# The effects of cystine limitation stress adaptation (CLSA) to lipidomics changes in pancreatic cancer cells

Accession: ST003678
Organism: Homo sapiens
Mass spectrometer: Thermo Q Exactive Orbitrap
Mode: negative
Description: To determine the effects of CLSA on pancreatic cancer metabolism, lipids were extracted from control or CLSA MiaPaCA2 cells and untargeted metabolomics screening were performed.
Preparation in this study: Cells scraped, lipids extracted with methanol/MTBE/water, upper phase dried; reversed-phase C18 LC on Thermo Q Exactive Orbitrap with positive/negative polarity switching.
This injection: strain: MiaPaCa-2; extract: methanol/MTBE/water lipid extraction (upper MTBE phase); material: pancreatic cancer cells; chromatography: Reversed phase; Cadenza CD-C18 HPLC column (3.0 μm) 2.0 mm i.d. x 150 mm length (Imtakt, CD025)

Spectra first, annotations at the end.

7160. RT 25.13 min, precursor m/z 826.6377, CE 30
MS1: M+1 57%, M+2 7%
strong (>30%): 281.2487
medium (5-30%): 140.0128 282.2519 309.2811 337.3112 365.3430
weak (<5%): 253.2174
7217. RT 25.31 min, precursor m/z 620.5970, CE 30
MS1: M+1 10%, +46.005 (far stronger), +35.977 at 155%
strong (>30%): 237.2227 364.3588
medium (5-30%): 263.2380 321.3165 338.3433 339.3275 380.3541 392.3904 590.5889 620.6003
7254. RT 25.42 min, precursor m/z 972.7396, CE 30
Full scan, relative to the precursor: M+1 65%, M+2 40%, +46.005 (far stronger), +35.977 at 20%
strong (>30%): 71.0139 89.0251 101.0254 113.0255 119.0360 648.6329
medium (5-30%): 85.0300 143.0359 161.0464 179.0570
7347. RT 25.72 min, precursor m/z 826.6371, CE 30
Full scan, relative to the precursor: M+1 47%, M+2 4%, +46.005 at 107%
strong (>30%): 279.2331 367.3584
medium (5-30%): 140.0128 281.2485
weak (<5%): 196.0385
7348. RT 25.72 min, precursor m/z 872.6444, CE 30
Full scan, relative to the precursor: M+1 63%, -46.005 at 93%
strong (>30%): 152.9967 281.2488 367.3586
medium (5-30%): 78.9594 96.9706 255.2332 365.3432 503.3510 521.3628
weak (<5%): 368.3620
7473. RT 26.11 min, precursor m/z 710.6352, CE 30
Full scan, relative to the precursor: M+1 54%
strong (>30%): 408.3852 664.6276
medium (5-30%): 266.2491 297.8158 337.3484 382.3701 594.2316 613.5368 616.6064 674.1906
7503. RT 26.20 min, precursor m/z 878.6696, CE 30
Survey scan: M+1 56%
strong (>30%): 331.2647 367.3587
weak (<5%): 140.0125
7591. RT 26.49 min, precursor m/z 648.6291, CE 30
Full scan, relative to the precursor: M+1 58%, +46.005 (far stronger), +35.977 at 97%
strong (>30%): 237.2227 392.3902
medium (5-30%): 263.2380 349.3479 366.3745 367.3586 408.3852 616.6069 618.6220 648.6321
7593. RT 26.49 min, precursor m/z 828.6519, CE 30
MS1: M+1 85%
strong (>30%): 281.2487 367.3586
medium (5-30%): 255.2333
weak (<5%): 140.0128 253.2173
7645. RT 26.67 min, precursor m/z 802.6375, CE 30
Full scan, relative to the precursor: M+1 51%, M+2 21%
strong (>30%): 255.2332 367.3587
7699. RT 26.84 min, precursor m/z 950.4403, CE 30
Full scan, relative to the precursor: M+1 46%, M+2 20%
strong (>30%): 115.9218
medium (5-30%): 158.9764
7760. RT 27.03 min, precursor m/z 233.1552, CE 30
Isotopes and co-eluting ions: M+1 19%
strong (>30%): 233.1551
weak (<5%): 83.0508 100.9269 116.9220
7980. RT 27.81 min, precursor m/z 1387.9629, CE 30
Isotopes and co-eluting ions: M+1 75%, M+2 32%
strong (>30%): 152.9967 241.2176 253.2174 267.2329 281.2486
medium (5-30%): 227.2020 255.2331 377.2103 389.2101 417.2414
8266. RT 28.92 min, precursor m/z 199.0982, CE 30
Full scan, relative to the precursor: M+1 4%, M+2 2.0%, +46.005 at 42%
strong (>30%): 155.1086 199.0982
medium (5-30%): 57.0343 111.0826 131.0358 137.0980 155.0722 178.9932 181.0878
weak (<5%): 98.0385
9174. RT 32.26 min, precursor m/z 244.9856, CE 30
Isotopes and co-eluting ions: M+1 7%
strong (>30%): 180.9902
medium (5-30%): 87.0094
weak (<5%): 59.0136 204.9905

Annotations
7160 (826.6377): Level 3: PE 18:1_24:1 | C47H90NO8P | [M-H]-.
Assigned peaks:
  365.3430 C24H45O2-
  337.3112 C22H41O2-
  309.2811 C20H37O2-
  281.2487 C18H33O2-
  253.2174 C16H29O2-
  140.0128 C2H7NO4P-
7217 (620.5970): C40H79NO3, seen as [M-H]-: Cer 40:1;O2. Belongs to ceramide.
Assigned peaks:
  620.6003 precursor
  590.5889 C39H76NO2-
  392.3904 C26H50NO-
  380.3541 C24H46NO2-
  364.3588 C24H46NO-
  339.3275 C22H43O2-
  338.3433 C22H44NO-
  321.3165 C22H41O-
  263.2380 C18H31O-
  237.2227 C16H29O-
7254 (972.7396): C54H102NO13-; most likely C54H103NO13 as [M-H]-. No structure assigned. Class: Sphingolipids.
Assigned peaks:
  648.6329 C42H82NO3-
  179.0570 C6H11O6-
  161.0464 C6H9O5-
  143.0359 C6H7O4-
  119.0360 C4H7O4-
  101.0254 C4H5O3-
  89.0251 C3H5O3-
  85.0300 C4H5O2-
  71.0139 C3H3O2-
7347 (826.6371): Fragments are those of a phosphatidylethanolamine. Mass fits PE 18:2_24:0, C47H90NO8P, as [M-H]-.
Assigned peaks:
  367.3584 C24H47O2-
  281.2485 C18H33O2-
  279.2331 C18H31O2-
  196.0385 C5H11NO5P-
  140.0128 C2H7NO4P-
7348 (872.6444): Unknown.
7473 (710.6352): The ion is C43H84NO6-. Estimated probability 1.00.
Assigned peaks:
  664.6276 C42H82NO4-
  616.6064 C41H78NO2-
  408.3852 C26H50NO2-
  382.3701 C24H48NO2-
  337.3484 C23H45O-
  266.2491 C17H32NO-
7503 (878.6696): Fragments are those of a phosphatidylethanolamine. Mass fits PE 22:4_24:0, C51H94NO8P, as [M-H]-. Chain lengths come from the fragments; sn-positions and double-bond positions are open.
Assigned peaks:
  367.3587 C24H47O2-
  331.2647 C22H35O2-
  140.0125 C2H7NO4P-
7591 (648.6291): Cer 42:1;O2, C42H83NO3, [M-H]- (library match). (ceramide).
Assigned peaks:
  648.6321 precursor
  408.3852 C26H50NO2-
  392.3902 C26H50NO-
  367.3586 C24H47O2-
  366.3745 C24H48NO-
  349.3479 C24H45O-
  263.2380 C18H31O-
  237.2227 C16H29O-
7593 (828.6519): Fragments are those of a phosphatidylethanolamine. Mass fits PE 18:1_24:0, C47H92NO8P, as [M-H]-. Double-bond positions are not determined.
Assigned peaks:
  367.3586 C24H47O2-
  281.2487 C18H33O2-
  255.2333 C16H31O2-
  253.2173 C16H29O2-
  140.0128 C2H7NO4P-
7645 (802.6375): phosphatidylethanolamine; PE 16:0_24:0; C45H90NO8P; [M-H]-.
Assigned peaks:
  367.3587 C24H47O2-
  255.2332 C16H31O2-
7699 (950.4403): Not annotated.
7760 (233.1552): The ion is C15H21O2-. Estimated probability 0.93.
Assigned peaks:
  233.1551 precursor
  83.0508 C5H7O-
7980 (1387.9629): No confident match or formula.
8266 (199.0982): C10H15O4-; most likely C10H16O4 as [M-H]-. No structure assigned.
Assigned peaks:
  199.0982 precursor
  181.0878 C10H13O3-
  155.1086 C9H15O2-
  155.0722 C8H11O3-
  137.0980 C9H13O-
  131.0358 C5H7O4-
  57.0343 C3H5O-
Candidates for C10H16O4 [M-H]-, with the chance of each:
  0.05 2,7-dimethyloct-4-enedioic acid, CC(CC=CCC(C)C(=O)O)C(=O)O
  0.05 2,6R-Dimethyl-2E-octen-1,8-dioic acid, CC(=CCCC(C)CC(=O)O)C(=O)O
  0.90 not listed
9174 (244.9856): C8H6O7P- fits the precursor and fragments; [M-H]- of C8H7O7P. Structure not assigned.
Assigned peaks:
  87.0094 C3H3O3-
  59.0136 C2H3O2-
